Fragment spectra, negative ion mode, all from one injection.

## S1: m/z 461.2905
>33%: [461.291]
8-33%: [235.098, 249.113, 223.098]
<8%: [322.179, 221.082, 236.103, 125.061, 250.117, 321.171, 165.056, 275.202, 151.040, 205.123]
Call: Likely formula C27H42O6 ([M-H]-, ion C27H41O6-). Confidence 0.90. CE 27.5.
Fragment ions: 125.061: C7H9O2- | 151.040: C8H7O3- | 165.056: C9H9O3- | 205.123: C13H17O2- | 221.082: C12H13O4- | 223.098: C12H15O4- | 235.098: C13H15O4- | 249.113: C14H17O4- | 275.202: C18H27O2- | 321.171: C18H25O5- | 322.179: C18H26O5-• | 461.291: C27H41O6- precursor
Ranked candidates for C27H42O6 [M-H]-: CCC(C)C(=O)C1=C(O)C(CC2C(C(C)(C)O)CCC2(C)O)=C(O)C(C)(CC=C(C)C)C1=O (in silico), p=12% | CC(C)=CCC1(C)C(=O)C(C(=O)CC(C)C)=C(O)C(CC2C(C(C)(C)O)CCC2(C)O)=C1O (in silico), p=3% | CCC(C)C(=O)C1=C(O)C(C)=C2OC(C(C)(O)CCCC(C)(C)O)CC2(CC=C(C)C)C1=O (in silico), p=3% | other, p=82%

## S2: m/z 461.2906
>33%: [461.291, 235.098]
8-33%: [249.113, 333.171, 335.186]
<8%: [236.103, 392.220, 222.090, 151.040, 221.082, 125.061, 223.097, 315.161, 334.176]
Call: Likely formula C27H42O6 ([M-H]-, ion C27H41O6-). Confidence 0.98. CE 27.5.
Fragment ions: 125.061: C7H9O2- | 151.040: C8H7O3- | 221.082: C12H13O4- | 235.098: C13H15O4- | 249.113: C14H17O4- | 333.171: C19H25O5- | 335.186: C19H27O5- | 392.220: C22H32O6-• | 461.291: C27H41O6- precursor
Ranked candidates for C27H42O6 [M-H]-: CCC(C)C(=O)C1=C(O)C(CC2C(C(C)(C)O)CCC2(C)O)=C(O)C(C)(CC=C(C)C)C1=O (in silico), p=12% | CC(C)=CCC1(C)C(=O)C(C(=O)CC(C)C)=C(O)C(CC2C(C(C)(C)O)CCC2(C)O)=C1O (in silico), p=3% | CCC(C)C(=O)C1=C(O)C(C)=C2OC(C(C)(O)CCCC(C)(C)O)CC2(CC=C(C)C)C1=O (in silico), p=3% | other, p=82%

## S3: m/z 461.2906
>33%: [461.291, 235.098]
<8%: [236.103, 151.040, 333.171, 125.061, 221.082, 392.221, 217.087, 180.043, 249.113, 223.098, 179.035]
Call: Likely formula C27H42O6 ([M-H]-, ion C27H41O6-). Confidence 1.00. CE 27.5.
Fragment ions: 125.061: C7H9O2- | 151.040: C8H7O3- | 221.082: C12H13O4- | 235.098: C13H15O4- | 333.171: C19H25O5- | 461.291: C27H41O6- precursor
Ranked candidates for C27H42O6 [M-H]-: CCC(C)C(=O)C1=C(O)C(CC2C(C(C)(C)O)CCC2(C)O)=C(O)C(C)(CC=C(C)C)C1=O (in silico), p=12% | CC(C)=CCC1(C)C(=O)C(C(=O)CC(C)C)=C(O)C(CC2C(C(C)(C)O)CCC2(C)O)=C1O (in silico), p=3% | CCC(C)C(=O)C1=C(O)C(C)=C2OC(C(C)(O)CCCC(C)(C)O)CC2(CC=C(C)C)C1=O (in silico), p=3% | other, p=82%

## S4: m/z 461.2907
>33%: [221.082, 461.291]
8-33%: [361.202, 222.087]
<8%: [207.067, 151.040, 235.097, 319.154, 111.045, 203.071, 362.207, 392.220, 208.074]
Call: Likely formula C27H42O6 ([M-H]-, ion C27H41O6-). Confidence 0.96. CE 27.5.
Fragment ions: 151.040: C8H7O3- | 207.067: C11H11O4- | 221.082: C12H13O4- | 235.097: C13H15O4- | 361.202: C21H29O5- | 461.291: C27H41O6- precursor

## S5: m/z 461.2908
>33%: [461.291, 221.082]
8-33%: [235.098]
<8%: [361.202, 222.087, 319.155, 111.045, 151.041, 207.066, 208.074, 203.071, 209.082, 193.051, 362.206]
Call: Likely formula C27H42O6 ([M-H]-, ion C27H41O6-). Confidence 0.96. CE 27.5.
Fragment ions: 111.045: C6H7O2- | 151.041: C8H7O3- | 207.066: C11H11O4- | 221.082: C12H13O4- | 235.098: C13H15O4- | 319.155: C18H23O5- | 361.202: C21H29O5- | 461.291: C27H41O6- precursor

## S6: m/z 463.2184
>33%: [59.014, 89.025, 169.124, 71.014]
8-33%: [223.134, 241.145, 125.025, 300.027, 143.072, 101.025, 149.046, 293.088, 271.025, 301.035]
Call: The ion is best explained as C21H35O11-. CE 27.5.
Fragment ions: 59.014: C2H3O2- | 71.014: C3H3O2- | 89.025: C3H5O3- | 101.025: C4H5O3- | 125.025: C6H5O3- | 143.072: C7H11O3- | 149.046: C5H9O5- | 169.124: C10H17O2- | 223.134: C13H19O3- | 241.145: C13H21O4- | 293.088: C11H17O9-

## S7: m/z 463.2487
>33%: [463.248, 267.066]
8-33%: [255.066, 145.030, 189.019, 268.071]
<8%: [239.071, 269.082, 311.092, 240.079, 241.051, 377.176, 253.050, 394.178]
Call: Likely formula C29H36O5 ([M-H]-, ion C29H35O5-). Confidence 1.00. CE 27.5.
Fragment ions: 145.030: C9H5O2- | 239.071: C15H11O3- | 241.051: C14H9O4- | 253.050: C15H9O4- | 255.066: C15H11O4- | 267.066: C16H11O4- | 269.082: C16H13O4- | 311.092: C18H15O5- | 377.176: C24H25O4- | 463.248: C29H35O5- precursor

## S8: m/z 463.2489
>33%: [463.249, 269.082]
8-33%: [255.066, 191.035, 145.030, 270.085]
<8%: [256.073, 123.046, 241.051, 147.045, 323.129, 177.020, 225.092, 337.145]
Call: Likely formula C29H36O5 ([M-H]-, ion C29H35O5-). Confidence 0.94. CE 27.5.
Fragment ions: 123.046: C7H7O2- | 145.030: C9H5O2- | 147.045: C9H7O2- | 177.020: C9H5O4- | 191.035: C10H7O4- | 225.092: C15H13O2- | 241.051: C14H9O4- | 255.066: C15H11O4- | 269.082: C16H13O4- | 323.129: C20H19O4- | 337.145: C21H21O4- | 463.249: C29H35O5- precursor

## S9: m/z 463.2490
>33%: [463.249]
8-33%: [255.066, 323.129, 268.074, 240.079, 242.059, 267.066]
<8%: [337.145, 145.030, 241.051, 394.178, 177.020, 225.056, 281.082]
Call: Likely formula C29H36O5 ([M-H]-, ion C29H35O5-). Confidence 1.00. CE 27.5.
Fragment ions: 145.030: C9H5O2- | 177.020: C9H5O4- | 225.056: C14H9O3- | 240.079: C15H12O3-• | 241.051: C14H9O4- | 242.059: C14H10O4-• | 255.066: C15H11O4- | 267.066: C16H11O4- | 268.074: C16H12O4-• | 281.082: C17H13O4- | 323.129: C20H19O4- | 337.145: C21H21O4- | 394.178: C24H26O5-• | 463.249: C29H35O5- precursor

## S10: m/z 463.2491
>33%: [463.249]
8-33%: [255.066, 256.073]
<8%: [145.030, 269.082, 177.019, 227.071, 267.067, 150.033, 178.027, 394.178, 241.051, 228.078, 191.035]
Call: Likely formula C29H36O5 ([M-H]-, ion C29H35O5-). Confidence 1.00. CE 27.5.
Fragment ions: 145.030: C9H5O2- | 177.019: C9H5O4- | 191.035: C10H7O4- | 227.071: C14H11O3- | 241.051: C14H9O4- | 255.066: C15H11O4- | 267.067: C16H11O4- | 269.082: C16H13O4- | 463.249: C29H35O5- precursor

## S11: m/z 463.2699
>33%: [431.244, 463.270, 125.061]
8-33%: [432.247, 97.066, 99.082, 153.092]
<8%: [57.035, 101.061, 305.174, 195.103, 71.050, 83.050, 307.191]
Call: Likely formula C26H40O7 ([M-H]-, ion C26H39O7-). Confidence 0.98. CE 27.5.
Fragment ions: 57.035: C3H5O- | 97.066: C6H9O- | 99.082: C6H11O- | 101.061: C5H9O2- | 125.061: C7H9O2- | 153.092: C9H13O2- | 431.244: C25H35O6- | 463.270: C26H39O7- precursor
Ranked candidates for C26H40O7 [M-H]-: Asnovolin D, COC(=O)C1C(=O)C(C)=C2OC3(CC2(C)C1C)C(C)CCC(C(C)(C)O)C3(C)CCC(=O)O, p=8% | CCC(C)C(=O)C1=C(O)C2(CC3C(CCC3(C)O)C(C)(O)C2)C(=O)C(O)(CCC(C)C)C1=O (in silico), p=3% | other, p=89%

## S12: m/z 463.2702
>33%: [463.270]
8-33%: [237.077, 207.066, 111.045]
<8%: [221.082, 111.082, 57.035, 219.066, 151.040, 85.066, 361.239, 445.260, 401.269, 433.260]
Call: Likely formula C26H40O7 ([M-H]-, ion C26H39O7-). Confidence 0.97. CE 27.5.
Fragment ions: 57.035: C3H5O- | 85.066: C5H9O- | 111.045: C6H7O2- | 111.082: C7H11O- | 151.040: C8H7O3- | 207.066: C11H11O4- | 219.066: C12H11O4- | 221.082: C12H13O4- | 237.077: C12H13O5- | 361.239: C22H33O4- | 401.269: C25H37O4- | 433.260: C25H37O6- | 445.260: C26H37O6- | 463.270: C26H39O7- precursor

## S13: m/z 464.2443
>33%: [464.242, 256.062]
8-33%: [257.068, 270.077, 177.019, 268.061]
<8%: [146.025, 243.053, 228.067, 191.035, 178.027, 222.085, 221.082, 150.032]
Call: Not annotated. CE 27.5.

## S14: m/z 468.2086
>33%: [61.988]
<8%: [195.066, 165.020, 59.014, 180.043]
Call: Unknown. CE 27.5.

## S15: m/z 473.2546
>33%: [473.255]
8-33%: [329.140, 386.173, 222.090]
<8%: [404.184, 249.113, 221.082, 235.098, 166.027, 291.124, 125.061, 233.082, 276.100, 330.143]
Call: Likely formula C27H38O7 ([M-H]-, ion C27H37O7-). Confidence 0.99. CE 27.5.
Fragment ions: 125.061: C7H9O2- | 166.027: C8H6O4-• | 221.082: C12H13O4- | 222.090: C12H14O4-• | 233.082: C13H13O4- | 235.098: C13H15O4- | 249.113: C14H17O4- | 276.100: C15H16O5-• | 291.124: C16H19O5- | 329.140: C19H21O5- | 386.173: C22H26O6-• | 404.184: C22H28O7-• | 473.255: C27H37O7- precursor

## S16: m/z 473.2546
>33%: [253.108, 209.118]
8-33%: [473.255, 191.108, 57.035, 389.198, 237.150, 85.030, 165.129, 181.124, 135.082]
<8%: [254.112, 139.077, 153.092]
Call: Likely formula C27H38O7 ([M-H]-, ion C27H37O7-). Confidence 0.97. CE 27.5.
Fragment ions: 57.035: C3H5O- | 85.030: C4H5O2- | 135.082: C9H11O- | 139.077: C8H11O2- | 153.092: C9H13O2- | 165.129: C11H17O- | 181.124: C11H17O2- | 191.108: C12H15O2- | 209.118: C12H17O3- | 237.150: C14H21O3- | 253.108: C13H17O5- | 389.198: C22H29O6- | 473.255: C27H37O7- precursor

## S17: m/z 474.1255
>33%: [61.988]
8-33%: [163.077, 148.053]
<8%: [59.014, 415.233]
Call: Unassigned. CE 27.5.

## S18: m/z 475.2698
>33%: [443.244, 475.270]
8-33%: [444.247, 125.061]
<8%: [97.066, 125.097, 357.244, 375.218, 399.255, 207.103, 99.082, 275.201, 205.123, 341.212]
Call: Likely formula C27H40O7 ([M-H]-, ion C27H39O7-). Confidence 0.99. CE 27.5.
Fragment ions: 97.066: C6H9O- | 125.061: C7H9O2- | 125.097: C8H13O- | 207.103: C12H15O3- | 357.244: C23H33O3- | 375.218: C22H31O5- | 399.255: C25H35O4- | 443.244: C26H35O6- | 475.270: C27H39O7- precursor

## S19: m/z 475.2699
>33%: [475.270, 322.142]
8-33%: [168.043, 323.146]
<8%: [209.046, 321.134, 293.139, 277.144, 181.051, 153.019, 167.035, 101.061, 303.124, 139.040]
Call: Likely formula C27H40O7 ([M-H]-, ion C27H39O7-). Confidence 0.77. CE 27.5.
Fragment ions: 153.019: C7H5O4- | 167.035: C8H7O4- | 168.043: C8H8O4-• | 181.051: C9H9O4- | 209.046: C10H9O5- | 277.144: C16H21O4- | 293.139: C16H21O5- | 321.134: C17H21O6- | 322.142: C17H22O6-• | 475.270: C27H39O7- precursor

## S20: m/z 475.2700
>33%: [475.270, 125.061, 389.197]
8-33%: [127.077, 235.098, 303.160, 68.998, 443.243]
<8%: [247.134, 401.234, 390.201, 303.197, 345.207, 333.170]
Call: Likely formula C27H40O7 ([M-H]-, ion C27H39O7-). Confidence 0.99. CE 27.5.
Fragment ions: 68.998: C3HO2- | 125.061: C7H9O2- | 127.077: C7H11O2- | 235.098: C13H15O4- | 247.134: C15H19O3- | 303.160: C18H23O4- | 303.197: C19H27O3- | 333.170: C19H25O5- | 345.207: C21H29O4- | 389.197: C22H29O6- | 401.234: C24H33O5- | 443.243: C26H35O6- | 475.270: C27H39O7- precursor

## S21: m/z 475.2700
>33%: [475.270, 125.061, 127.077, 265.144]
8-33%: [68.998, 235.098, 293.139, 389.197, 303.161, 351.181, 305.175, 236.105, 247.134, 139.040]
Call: Likely formula C27H40O7 ([M-H]-, ion C27H39O7-). Confidence 0.97. CE 27.5.
Fragment ions: 68.998: C3HO2- | 125.061: C7H9O2- | 127.077: C7H11O2- | 139.040: C7H7O3- | 235.098: C13H15O4- | 236.105: C13H16O4-• | 247.134: C15H19O3- | 265.144: C15H21O4- | 293.139: C16H21O5- | 303.161: C18H23O4- | 305.175: C18H25O4- | 351.181: C19H27O6- | 389.197: C22H29O6- | 475.270: C27H39O7- precursor

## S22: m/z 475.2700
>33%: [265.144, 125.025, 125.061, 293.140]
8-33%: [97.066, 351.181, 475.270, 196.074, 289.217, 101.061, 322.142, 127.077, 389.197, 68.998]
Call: Likely formula C27H40O7 ([M-H]-, ion C27H39O7-). Confidence 0.98. CE 27.5.
Fragment ions: 68.998: C3HO2- | 97.066: C6H9O- | 101.061: C5H9O2- | 125.025: C6H5O3- | 125.061: C7H9O2- | 127.077: C7H11O2- | 196.074: C10H12O4-• | 265.144: C15H21O4- | 289.217: C19H29O2- | 293.140: C16H21O5- | 322.142: C17H22O6-• | 351.181: C19H27O6- | 389.197: C22H29O6- | 475.270: C27H39O7- precursor

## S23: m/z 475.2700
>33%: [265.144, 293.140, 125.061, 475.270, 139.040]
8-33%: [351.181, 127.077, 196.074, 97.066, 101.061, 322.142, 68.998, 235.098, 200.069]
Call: Likely formula C27H40O7 ([M-H]-, ion C27H39O7-). Confidence 0.99. CE 27.5.
Fragment ions: 68.998: C3HO2- | 97.066: C6H9O- | 101.061: C5H9O2- | 125.061: C7H9O2- | 127.077: C7H11O2- | 139.040: C7H7O3- | 196.074: C10H12O4-• | 200.069: C9H12O5-• | 235.098: C13H15O4- | 265.144: C15H21O4- | 293.140: C16H21O5- | 322.142: C17H22O6-• | 351.181: C19H27O6- | 475.270: C27H39O7- precursor

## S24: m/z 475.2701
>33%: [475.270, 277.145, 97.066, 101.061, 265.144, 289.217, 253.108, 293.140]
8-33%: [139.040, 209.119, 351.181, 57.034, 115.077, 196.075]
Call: Ion formula probably C27H39O7-. Confidence 0.81. CE 27.5.
Fragment ions: 57.034: C3H5O- | 97.066: C6H9O- | 101.061: C5H9O2- | 115.077: C6H11O2- | 139.040: C7H7O3- | 196.075: C10H12O4-• | 209.119: C12H17O3- | 253.108: C13H17O5- | 265.144: C15H21O4- | 277.145: C16H21O4- | 289.217: C19H29O2- | 293.140: C16H21O5- | 351.181: C19H27O6- | 475.270: C27H39O7- precursor

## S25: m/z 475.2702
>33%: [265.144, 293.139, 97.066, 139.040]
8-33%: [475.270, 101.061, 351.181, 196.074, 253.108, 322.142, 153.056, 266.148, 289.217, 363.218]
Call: Likely formula C27H40O7 ([M-H]-, ion C27H39O7-). Confidence 0.95. CE 27.5.
Fragment ions: 97.066: C6H9O- | 101.061: C5H9O2- | 139.040: C7H7O3- | 153.056: C8H9O3- | 196.074: C10H12O4-• | 253.108: C13H17O5- | 265.144: C15H21O4- | 289.217: C19H29O2- | 293.139: C16H21O5- | 351.181: C19H27O6- | 363.218: C21H31O5- | 475.270: C27H39O7- precursor

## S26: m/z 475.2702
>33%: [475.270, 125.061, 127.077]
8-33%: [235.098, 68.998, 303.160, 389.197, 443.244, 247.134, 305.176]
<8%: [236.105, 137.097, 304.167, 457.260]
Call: Likely formula C27H40O7 ([M-H]-, ion C27H39O7-). Confidence 1.00. CE 27.5.
Fragment ions: 68.998: C3HO2- | 125.061: C7H9O2- | 127.077: C7H11O2- | 137.097: C9H13O- | 235.098: C13H15O4- | 247.134: C15H19O3- | 303.160: C18H23O4- | 305.176: C18H25O4- | 389.197: C22H29O6- | 443.244: C26H35O6- | 457.260: C27H37O6- | 475.270: C27H39O7- precursor

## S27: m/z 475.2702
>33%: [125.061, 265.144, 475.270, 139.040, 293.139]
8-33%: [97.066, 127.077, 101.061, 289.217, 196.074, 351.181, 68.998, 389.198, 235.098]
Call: Ion formula C27H39O7-; adduct and structure open. Confidence 0.99. CE 27.5.
Fragment ions: 68.998: C3HO2- | 97.066: C6H9O- | 101.061: C5H9O2- | 125.061: C7H9O2- | 127.077: C7H11O2- | 139.040: C7H7O3- | 196.074: C10H12O4-• | 235.098: C13H15O4- | 265.144: C15H21O4- | 289.217: C19H29O2- | 293.139: C16H21O5- | 351.181: C19H27O6- | 389.198: C22H29O6- | 475.270: C27H39O7- precursor

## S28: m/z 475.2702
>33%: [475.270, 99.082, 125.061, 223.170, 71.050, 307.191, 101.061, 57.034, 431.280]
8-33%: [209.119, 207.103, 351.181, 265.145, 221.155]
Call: Likely formula C27H40O7 ([M-H]-, ion C27H39O7-). Confidence 0.99. CE 27.5.
Fragment ions: 57.034: C3H5O- | 71.050: C4H7O- | 99.082: C6H11O- | 101.061: C5H9O2- | 125.061: C7H9O2- | 207.103: C12H15O3- | 209.119: C12H17O3- | 221.155: C14H21O2- | 223.170: C14H23O2- | 265.145: C15H21O4- | 307.191: C18H27O4- | 351.181: C19H27O6- | 431.280: C26H39O5- | 475.270: C27H39O7- precursor
Ranked candidates for C27H40O7 [M-H]-: CCC(C)C(=O)C1=C(O)C(C)(CC=C(C)C)C(=O)C2(CC3C(C(O)CC3(C)O)C(C)(O)C2)C1=O (in silico), p=9% | Chipericumin B, CCC(C)C(=O)C1=C2OC(C(C)(C)O)CC2(C)C(=O)C2(CC3C(CCC3(C)O)C(C)(O)C2)C1=O, p=6% | CCC(C)C(=O)C1=C(O)C2(CC3C(CCC3(C)O)C(C)(O)C2)C(=O)C(C)(CC=C(C)CO)C1=O (in silico), p=3% | other, p=82%

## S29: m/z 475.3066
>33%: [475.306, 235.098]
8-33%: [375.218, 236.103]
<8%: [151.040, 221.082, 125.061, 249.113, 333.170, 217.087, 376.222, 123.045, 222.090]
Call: Likely formula C28H44O6 ([M-H]-, ion C28H43O6-). Confidence 0.99. CE 27.5.
Fragment ions: 125.061: C7H9O2- | 151.040: C8H7O3- | 221.082: C12H13O4- | 235.098: C13H15O4- | 375.218: C22H31O5- | 475.306: C28H43O6- precursor

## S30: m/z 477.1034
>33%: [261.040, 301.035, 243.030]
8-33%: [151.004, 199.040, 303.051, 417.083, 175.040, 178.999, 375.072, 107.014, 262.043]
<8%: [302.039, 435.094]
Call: Ion formula C22H21O12-; adduct and structure open. Likely class: Organooxygen compounds. Confidence 1.00. CE 27.5.
Fragment ions: 175.040: C10H7O3- | 199.040: C12H7O3- | 243.030: C13H7O5- | 261.040: C13H9O6- | 301.035: C15H9O7- | 303.051: C15H11O7- | 375.072: C18H15O9- | 417.083: C20H17O10- | 435.094: C20H19O11-

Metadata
Species named by the depositors: Hypericum longistylum
Acquired on: Q Exactive
Project: Reference metabolome of Hypericum longistylum, several tissues, redundant spectra removed
